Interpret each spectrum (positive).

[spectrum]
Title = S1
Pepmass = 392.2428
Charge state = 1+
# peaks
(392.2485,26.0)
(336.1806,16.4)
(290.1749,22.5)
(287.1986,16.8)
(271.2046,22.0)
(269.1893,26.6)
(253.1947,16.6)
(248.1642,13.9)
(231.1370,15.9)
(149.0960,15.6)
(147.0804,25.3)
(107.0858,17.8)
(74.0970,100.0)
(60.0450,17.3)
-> Peaks explained: 290.1749 C17H24NO3+, 253.1947 C19H25+, 147.0804 C10H11O+, 107.0858 C8H11+, 74.0970 C4H12N+, 60.0450 C2H6NO+. Ion formula C22H34NO5+; adduct and structure open. Confidence 1.00. Retention time: 282 s.

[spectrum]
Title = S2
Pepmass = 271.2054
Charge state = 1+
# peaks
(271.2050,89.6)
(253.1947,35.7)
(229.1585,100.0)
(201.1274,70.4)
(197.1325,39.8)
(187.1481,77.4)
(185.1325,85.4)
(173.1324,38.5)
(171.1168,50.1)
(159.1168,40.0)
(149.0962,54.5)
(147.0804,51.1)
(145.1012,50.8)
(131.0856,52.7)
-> Assigned ions: 229.1585 C16H21O+, 201.1274 C14H17O+, 187.1481 C14H19+, 185.1325 C14H17+. Ion formula C19H27O+; adduct and structure open. Confidence 1.00. Retention time: 284 s.

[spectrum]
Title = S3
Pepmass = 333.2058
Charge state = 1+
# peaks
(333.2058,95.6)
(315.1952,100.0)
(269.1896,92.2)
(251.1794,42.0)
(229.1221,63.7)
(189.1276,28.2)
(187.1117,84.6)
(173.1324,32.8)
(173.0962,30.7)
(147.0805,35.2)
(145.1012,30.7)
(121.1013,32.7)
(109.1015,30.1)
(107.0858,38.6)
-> C20H29O4+; most likely C20H28O4 as [M+H]+. No structure assigned. Confidence 0.98. Retention time: 284 s.
Candidates for C20H28O4 [M+H]+, with the chance of each: CC(C)(O)c1ccc2c(c1)C(O)CC1C(C)(C(=O)O)CCCC21C 0.49; C=C1C(=O)C23CCC4C(C)(C(=O)O)CCCC4(C)C2C(O)CC1C3 0.14; C=CC1(C)CCC2=C(C(=O)CC3C(C)(C(=O)O)CCCC23C)C1O 0.09; C=C1C(=O)C23CCC4C(C)(C(=O)O)CCCC4(C)C2CCC1(O)C3 0.05; not listed 0.23

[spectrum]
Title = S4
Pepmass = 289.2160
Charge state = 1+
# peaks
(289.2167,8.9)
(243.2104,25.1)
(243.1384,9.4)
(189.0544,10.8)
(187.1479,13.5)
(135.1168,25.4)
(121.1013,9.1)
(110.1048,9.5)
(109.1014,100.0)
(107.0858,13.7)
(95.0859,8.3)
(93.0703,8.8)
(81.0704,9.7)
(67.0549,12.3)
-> Ion formula C19H29O2+; adduct and structure open. Confidence 1.00. Retention time: 285 s.

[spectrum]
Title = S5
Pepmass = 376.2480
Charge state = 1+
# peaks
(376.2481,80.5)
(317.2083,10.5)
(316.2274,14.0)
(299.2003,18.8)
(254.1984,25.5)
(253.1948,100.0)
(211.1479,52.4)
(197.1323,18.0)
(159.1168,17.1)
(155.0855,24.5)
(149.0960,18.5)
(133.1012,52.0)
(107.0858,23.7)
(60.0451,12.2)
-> Main product ions: 299.2003 C20H27O2+, 253.1948 C19H25+, 211.1479 C16H19+, 197.1323 C15H17+, 155.0855 C12H11+, 107.0858 C8H11+. Ion formula C22H34NO4+; adduct and structure open. Confidence 1.00. Retention time: 286 s.

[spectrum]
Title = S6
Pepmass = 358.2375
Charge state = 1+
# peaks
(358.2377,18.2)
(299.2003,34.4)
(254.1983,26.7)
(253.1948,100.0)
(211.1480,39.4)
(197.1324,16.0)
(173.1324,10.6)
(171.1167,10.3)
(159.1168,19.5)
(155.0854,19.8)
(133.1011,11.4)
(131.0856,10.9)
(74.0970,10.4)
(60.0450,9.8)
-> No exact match. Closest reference: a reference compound, C=CC1(C)C=C2C(O)CC3C(C)(C(=O)O)CCCC3(C)C2CC1 ([M+CH3CN+H]+ 360.2533), shifted by -2.0157 (-H2). Ion C22H32NO3+, neutral C20H28O3. Treat the relationship as a lead only. Retention time: 286 s.

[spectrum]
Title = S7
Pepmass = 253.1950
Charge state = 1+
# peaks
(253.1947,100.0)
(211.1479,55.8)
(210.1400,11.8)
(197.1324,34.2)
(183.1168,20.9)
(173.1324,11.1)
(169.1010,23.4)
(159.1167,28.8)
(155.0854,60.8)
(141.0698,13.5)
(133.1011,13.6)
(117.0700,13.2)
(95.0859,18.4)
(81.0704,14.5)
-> Main product ions: 211.1479 C16H19+, 197.1324 C15H17+, 155.0854 C12H11+. Ion formula C19H25+; adduct and structure open. Confidence 1.00. Retention time: 286 s.

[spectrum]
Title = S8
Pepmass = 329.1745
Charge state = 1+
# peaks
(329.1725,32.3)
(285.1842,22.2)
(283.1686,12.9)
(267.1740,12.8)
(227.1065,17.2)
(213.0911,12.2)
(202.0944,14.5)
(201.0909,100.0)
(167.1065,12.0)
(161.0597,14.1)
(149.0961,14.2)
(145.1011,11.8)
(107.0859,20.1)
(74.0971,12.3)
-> Ion formula C20H25O4+; adduct and structure open. Confidence 1.00. Retention time: 286 s.

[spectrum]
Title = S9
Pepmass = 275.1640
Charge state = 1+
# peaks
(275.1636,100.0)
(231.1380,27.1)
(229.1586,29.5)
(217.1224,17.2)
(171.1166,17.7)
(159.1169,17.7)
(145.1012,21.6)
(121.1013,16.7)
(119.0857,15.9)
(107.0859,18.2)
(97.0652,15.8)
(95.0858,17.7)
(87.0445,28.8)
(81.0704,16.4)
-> Ion formula C17H23O3+; adduct and structure open. Confidence 0.99. Retention time: 287 s.

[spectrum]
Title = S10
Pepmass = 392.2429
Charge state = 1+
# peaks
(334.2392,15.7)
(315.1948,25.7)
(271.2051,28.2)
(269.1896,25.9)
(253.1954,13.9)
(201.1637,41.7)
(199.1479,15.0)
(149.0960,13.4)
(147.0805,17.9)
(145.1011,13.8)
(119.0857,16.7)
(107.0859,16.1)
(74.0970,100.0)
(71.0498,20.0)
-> Ion formula C22H34NO5+; adduct and structure open. Confidence 0.99. Retention time: 288 s.

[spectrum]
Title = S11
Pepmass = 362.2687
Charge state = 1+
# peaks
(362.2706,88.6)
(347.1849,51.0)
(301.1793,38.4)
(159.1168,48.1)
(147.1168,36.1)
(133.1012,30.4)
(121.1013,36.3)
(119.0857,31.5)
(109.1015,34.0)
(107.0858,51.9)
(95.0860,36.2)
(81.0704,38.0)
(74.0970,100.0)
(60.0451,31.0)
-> Main product ions: 107.0858 C8H11+, 74.0970 C4H12N+. Ion formula C22H36NO3+; adduct and structure open. Confidence 1.00. Retention time: 288 s.

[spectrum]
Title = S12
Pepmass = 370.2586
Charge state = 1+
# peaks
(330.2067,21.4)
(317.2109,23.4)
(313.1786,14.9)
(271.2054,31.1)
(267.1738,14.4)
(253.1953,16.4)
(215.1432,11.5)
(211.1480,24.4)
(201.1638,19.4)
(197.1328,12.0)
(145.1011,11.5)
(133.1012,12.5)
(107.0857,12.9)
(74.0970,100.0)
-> Ion formula C20H36NO5+; adduct and structure open. Confidence 1.00. Retention time: 288 s.

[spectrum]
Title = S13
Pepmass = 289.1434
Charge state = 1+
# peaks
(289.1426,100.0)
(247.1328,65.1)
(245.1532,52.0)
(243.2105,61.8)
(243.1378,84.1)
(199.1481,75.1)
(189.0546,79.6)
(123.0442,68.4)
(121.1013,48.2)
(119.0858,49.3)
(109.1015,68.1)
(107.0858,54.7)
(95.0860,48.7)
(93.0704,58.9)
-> Fragments: 243.1378 C16H19O2+, 199.1481 C15H19+, 189.0546 C11H9O3+. Ion formula C17H21O4+; adduct and structure open. Confidence 1.00. Retention time: 288 s.
Candidates for C17H22O5 [M+H-H2O]+, with the chance of each: Tenulin, CC1CC2OC(=O)C3(C)C2C(OC3(C)O)C2(C)C(=O)C=CC12 0.39; CC1CCC23C4C(=O)OC2(C1)OC1OC(=O)C4C1(C)C3(C)C 0.07; CC(=O)C1(C)CCCC2(C)C3=CC(=O)OC(O)C3=CC(O)C12 0.06; CC(=O)C1(C)CCCC2(C)C3=CC(=O)OCC34OC4C(O)C12 0.04; not listed 0.44

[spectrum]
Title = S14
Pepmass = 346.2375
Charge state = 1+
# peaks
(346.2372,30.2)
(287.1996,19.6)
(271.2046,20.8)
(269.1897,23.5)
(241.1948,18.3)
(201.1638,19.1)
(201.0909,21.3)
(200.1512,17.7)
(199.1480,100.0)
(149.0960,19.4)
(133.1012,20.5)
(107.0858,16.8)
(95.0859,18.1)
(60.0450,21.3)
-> Ion formula C21H32NO3+; adduct and structure open. Confidence 0.99. Retention time: 289 s.

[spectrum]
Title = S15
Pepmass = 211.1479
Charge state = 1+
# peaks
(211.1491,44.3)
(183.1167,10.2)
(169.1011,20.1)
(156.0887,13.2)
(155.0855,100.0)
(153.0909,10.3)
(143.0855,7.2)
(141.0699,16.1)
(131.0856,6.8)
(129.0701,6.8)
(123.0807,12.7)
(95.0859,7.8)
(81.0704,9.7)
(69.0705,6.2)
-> Fragment formulas: 183.1167 C14H15+, 169.1011 C13H13+, 155.0855 C12H11+, 141.0699 C11H9+, 95.0859 C7H11+, 81.0704 C6H9+. Ion formula C16H19+; adduct and structure open. Confidence 0.99. Retention time: 291 s.

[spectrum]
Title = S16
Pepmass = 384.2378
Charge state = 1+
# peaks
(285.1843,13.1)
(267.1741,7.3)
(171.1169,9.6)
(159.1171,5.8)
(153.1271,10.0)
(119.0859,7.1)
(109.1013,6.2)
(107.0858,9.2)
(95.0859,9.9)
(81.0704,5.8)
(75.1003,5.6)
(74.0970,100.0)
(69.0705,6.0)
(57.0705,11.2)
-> Ion formula C20H34NO6+; adduct and structure open. Confidence 0.98. Retention time: 293 s.

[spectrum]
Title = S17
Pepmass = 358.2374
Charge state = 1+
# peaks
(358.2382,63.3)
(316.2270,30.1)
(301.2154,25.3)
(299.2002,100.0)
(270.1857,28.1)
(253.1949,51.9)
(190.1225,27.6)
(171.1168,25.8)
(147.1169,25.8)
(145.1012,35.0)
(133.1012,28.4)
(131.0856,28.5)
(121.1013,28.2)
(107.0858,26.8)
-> Main product ions: 316.2270 C20H30NO2+, 299.2002 C20H27O2+, 253.1949 C19H25+. C22H32NO3+; most likely C22H31NO3 as [M+H]+. No structure assigned. Confidence 0.83. Retention time: 293 s.

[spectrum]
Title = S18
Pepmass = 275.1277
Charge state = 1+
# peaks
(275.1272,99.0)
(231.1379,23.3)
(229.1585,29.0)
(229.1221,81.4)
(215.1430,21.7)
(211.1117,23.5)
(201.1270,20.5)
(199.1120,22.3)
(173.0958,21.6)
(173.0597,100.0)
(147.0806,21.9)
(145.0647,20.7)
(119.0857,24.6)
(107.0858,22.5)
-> Ion formula C16H19O4+; adduct and structure open. Confidence 0.99. Retention time: 294 s.

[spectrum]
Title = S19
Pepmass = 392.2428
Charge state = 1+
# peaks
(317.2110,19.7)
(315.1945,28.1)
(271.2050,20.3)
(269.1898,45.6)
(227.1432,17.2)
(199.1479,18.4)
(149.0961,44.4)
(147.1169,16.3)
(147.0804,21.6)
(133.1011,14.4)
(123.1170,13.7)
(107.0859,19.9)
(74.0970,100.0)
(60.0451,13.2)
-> Ion formula C22H34NO5+; adduct and structure open. Confidence 1.00. Retention time: 295 s.

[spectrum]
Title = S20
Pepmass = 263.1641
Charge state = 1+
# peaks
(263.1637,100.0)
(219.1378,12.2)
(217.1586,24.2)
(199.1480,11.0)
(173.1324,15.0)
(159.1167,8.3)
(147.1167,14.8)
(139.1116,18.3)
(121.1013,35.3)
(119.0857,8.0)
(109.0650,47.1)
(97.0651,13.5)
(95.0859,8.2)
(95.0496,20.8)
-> C16H23O3+; most likely C16H22O3 as [M+H]+. No structure assigned. Confidence 0.90. Retention time: 296 s.

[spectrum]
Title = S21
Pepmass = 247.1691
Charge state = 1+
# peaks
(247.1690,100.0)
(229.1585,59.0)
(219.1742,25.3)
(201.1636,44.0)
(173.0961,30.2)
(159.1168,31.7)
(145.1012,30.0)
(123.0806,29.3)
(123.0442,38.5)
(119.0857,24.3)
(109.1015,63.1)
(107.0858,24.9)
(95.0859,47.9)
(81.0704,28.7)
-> Main product ions: 229.1585 C16H21O+, 109.1015 C8H13+, 95.0859 C7H11+. Ion formula C16H23O2+; adduct and structure open. Confidence 1.00. Retention time: 296 s.

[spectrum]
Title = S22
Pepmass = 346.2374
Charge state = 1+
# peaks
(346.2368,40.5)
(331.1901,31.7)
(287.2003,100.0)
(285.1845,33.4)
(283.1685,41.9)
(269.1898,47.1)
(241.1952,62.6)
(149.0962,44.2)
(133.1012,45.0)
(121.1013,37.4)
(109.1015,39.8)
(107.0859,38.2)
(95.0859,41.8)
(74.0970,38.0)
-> Fragments: 287.2003 C19H27O2+, 269.1898 C19H25O+, 241.1952 C18H25+. Ion formula C21H32NO3+; adduct and structure open. Confidence 0.94. Retention time: 296 s.

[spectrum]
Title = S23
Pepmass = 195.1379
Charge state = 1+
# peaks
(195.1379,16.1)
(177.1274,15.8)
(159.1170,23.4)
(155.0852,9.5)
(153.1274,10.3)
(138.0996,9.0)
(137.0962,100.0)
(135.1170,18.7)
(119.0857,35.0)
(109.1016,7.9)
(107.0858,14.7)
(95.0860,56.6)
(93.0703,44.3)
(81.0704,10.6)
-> Main product ions: 177.1274 C12H17O+, 137.0962 C9H13O+, 119.0857 C9H11+, 107.0858 C8H11+, 95.0860 C7H11+, 93.0703 C7H9+. Ion formula C12H19O2+; adduct and structure open. Confidence 1.00. Retention time: 296 s.

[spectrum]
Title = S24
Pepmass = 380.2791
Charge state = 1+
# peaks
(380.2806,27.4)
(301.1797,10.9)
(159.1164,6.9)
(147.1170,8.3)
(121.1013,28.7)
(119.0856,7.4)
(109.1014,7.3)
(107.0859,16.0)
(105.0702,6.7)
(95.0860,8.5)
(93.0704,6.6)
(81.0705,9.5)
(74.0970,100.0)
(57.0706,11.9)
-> Ion formula C22H38NO4+; adduct and structure open. Confidence 1.00. Retention time: 297 s.

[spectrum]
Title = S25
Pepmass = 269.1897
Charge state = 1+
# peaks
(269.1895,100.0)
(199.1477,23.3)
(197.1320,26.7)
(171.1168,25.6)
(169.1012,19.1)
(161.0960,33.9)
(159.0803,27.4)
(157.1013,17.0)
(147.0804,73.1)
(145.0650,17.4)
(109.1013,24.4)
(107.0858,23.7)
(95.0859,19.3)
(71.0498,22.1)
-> Fragments: 197.1320 C15H17+, 171.1168 C13H15+, 161.0960 C11H13O+, 159.0803 C11H11O+, 147.0804 C10H11O+, 109.1013 C8H13+. Ion formula C19H25O+; adduct and structure open. Possibly formed in the source. Confidence 1.00. Retention time: 297 s.

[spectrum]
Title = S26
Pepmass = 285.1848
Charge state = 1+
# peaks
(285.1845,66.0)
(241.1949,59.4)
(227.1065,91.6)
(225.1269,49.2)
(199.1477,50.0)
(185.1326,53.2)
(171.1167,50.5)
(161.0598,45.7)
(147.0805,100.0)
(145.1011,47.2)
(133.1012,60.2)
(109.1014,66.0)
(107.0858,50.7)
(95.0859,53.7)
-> Fragments: 241.1949 C18H25+, 227.1065 C15H15O2+, 147.0805 C10H11O+, 109.1014 C8H13+. Ion formula C19H25O2+; adduct and structure open. Confidence 1.00. Retention time: 297 s.

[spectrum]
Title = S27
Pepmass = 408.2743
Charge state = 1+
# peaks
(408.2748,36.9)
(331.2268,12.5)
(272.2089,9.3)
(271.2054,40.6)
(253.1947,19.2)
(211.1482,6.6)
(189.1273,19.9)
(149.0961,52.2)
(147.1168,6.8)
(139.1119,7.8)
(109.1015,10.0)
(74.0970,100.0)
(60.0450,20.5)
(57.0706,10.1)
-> Ion formula C23H38NO5+; adduct and structure open. Confidence 0.99. Retention time: 298 s.

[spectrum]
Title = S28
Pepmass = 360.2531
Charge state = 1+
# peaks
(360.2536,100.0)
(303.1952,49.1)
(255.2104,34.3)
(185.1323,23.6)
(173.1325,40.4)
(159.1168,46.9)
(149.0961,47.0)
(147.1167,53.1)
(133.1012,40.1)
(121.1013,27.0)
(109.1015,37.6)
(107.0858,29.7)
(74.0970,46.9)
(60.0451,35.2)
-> C22H34NO3+; most likely C22H33NO3 as [M+H]+. No structure assigned. Confidence 0.72. Retention time: 298 s.

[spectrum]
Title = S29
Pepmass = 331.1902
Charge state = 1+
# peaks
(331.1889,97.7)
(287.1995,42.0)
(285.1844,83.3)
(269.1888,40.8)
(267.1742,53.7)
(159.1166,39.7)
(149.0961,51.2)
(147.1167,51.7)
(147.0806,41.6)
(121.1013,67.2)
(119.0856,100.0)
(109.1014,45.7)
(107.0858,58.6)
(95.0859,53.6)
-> Main product ions: 285.1844 C19H25O2+, 119.0856 C9H11+. Ion formula C20H27O4+; adduct and structure open. Confidence 1.00. Retention time: 298 s.

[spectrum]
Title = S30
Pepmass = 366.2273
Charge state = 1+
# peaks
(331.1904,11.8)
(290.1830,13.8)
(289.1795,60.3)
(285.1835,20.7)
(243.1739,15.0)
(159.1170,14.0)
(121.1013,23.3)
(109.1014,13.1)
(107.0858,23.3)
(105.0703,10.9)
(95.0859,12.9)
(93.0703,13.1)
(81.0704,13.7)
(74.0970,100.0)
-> Ion formula C20H32NO5+; adduct and structure open. Confidence 0.99. Retention time: 299 s.

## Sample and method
Source given for the study: environmental samples
Acquired on: Q Exactive HF
Study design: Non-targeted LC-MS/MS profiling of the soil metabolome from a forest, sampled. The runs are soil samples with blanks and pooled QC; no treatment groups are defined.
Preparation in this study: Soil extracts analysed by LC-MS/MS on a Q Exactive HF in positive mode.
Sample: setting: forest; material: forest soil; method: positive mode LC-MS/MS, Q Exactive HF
Data set: Tuebingen Forest Soil Meta-Metabolome
Accession: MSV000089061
